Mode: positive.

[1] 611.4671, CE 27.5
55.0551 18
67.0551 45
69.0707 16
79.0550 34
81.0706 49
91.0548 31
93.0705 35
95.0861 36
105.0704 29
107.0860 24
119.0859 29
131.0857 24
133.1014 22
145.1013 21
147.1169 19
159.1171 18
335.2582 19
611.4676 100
Fragments: 81.0706 C6H9+, 67.0551 C5H7+. Ion formula C39H63O5+; adduct and structure open.

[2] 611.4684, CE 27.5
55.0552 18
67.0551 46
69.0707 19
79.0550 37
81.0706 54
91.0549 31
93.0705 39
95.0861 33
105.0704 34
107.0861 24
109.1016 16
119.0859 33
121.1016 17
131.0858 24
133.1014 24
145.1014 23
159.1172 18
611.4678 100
Ion formula C39H63O5+; adduct and structure open.

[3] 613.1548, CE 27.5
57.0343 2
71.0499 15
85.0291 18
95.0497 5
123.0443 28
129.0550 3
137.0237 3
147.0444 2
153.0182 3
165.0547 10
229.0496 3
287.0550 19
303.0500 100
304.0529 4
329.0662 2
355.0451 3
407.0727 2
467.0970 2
Fragments: 303.0500 C15H11O7+, 287.0550 C15H11O6+, 123.0443 C7H7O2+. Ion C30H29O14+, likely [M+H]+ of C30H28O14; structure open. Likely class: Flavonoids.

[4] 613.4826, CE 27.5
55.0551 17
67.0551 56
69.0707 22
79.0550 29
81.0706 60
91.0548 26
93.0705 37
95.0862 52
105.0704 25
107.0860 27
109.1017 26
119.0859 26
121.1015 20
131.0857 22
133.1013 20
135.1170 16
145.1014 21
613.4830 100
Assigned ions: 81.0706 C6H9+, 67.0551 C5H7+. Ion C39H65O5+, likely [M+H]+ of C39H64O5; structure open. Likely class: Glycerolipids.

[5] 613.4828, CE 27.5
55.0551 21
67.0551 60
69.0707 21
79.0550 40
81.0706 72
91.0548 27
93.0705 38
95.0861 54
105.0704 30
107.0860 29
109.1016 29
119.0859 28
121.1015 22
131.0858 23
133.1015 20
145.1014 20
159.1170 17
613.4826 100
Assigned ions: 81.0706 C6H9+, 67.0551 C5H7+. Ion C39H65O5+, likely [M+H]+ of C39H64O5; structure open. Likely class: Glycerolipids.

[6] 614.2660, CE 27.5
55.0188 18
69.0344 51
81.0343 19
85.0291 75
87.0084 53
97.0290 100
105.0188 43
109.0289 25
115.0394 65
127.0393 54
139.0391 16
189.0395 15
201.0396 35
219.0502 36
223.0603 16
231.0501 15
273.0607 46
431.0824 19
Best ion formula, uncertain: C25H44NO16+.

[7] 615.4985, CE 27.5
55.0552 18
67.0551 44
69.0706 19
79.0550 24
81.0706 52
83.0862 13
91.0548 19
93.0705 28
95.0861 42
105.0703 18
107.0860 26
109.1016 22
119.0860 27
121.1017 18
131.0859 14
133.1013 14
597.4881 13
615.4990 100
Ion C39H67O5+, likely [M+H]+ of C39H66O5; structure open. Likely class: Glycerolipids.

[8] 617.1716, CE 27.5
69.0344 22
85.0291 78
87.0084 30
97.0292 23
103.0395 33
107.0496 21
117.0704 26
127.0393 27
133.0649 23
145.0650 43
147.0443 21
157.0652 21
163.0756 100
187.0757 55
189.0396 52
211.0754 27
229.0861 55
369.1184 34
Best ion formula, uncertain: C26H33O17+.

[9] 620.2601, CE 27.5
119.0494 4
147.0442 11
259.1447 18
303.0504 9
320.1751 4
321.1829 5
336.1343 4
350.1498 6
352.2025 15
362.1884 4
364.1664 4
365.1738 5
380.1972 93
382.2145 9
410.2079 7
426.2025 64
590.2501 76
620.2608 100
Unknown.

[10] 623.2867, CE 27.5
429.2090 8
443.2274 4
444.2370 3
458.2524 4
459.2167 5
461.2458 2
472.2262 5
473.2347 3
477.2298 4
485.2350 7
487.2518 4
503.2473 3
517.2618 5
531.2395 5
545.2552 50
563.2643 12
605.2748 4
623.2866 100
Ion C36H39N4O6+, likely [M+H]+ of C36H38N4O6; structure open. Likely class: Tetrapyrroles and derivatives.
Structure candidates for C36H38N4O6 [M+H]+, most likely first: C=Cc1c(C)c2cc3nc(cc4nc(cc5[nH]c(cc1[nH]2)c(C)c5CCC(=O)O)C(CCC(=O)O)=C4C)C(C)=C3C(C)OC(C)=O (10%) | C=Cc1c(C)c2cc3nc(cc4nc(cc5[nH]c(cc1[nH]2)c(C)c5C(C)OC(C)=O)C(C)=C4CCC(=O)O)C(CCC(=O)O)=C3C (5%) | none of these (85%)

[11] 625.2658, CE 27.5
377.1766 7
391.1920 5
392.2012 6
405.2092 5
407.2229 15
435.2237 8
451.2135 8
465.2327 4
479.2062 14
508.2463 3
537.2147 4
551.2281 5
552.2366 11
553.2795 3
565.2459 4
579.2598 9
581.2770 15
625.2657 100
Assigned ions: 581.2770 C34H37N4O5+, 565.2459 C33H33N4O5+, 537.2147 C31H29N4O5+, 407.2229 C26H31O4+, 405.2092 C27H25N4+, 392.2012 C28H26NO+. Ion C35H37N4O7+, likely [M+H]+ of C35H36N4O7; structure open. Likely class: Tetrapyrroles and derivatives.

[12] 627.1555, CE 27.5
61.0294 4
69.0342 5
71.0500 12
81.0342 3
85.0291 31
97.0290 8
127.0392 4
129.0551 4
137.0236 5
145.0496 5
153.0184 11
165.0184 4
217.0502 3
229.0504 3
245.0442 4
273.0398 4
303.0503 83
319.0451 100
Ion formula C27H31O17+; adduct and structure open. Likely class: Flavonoids.

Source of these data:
Study organism: Nephrolepis auriculata
Mass spectrometer: Q Exactive
Dataset: Reference metabolome of Nephrolepis auriculata, several tissues, redundant spectra removed
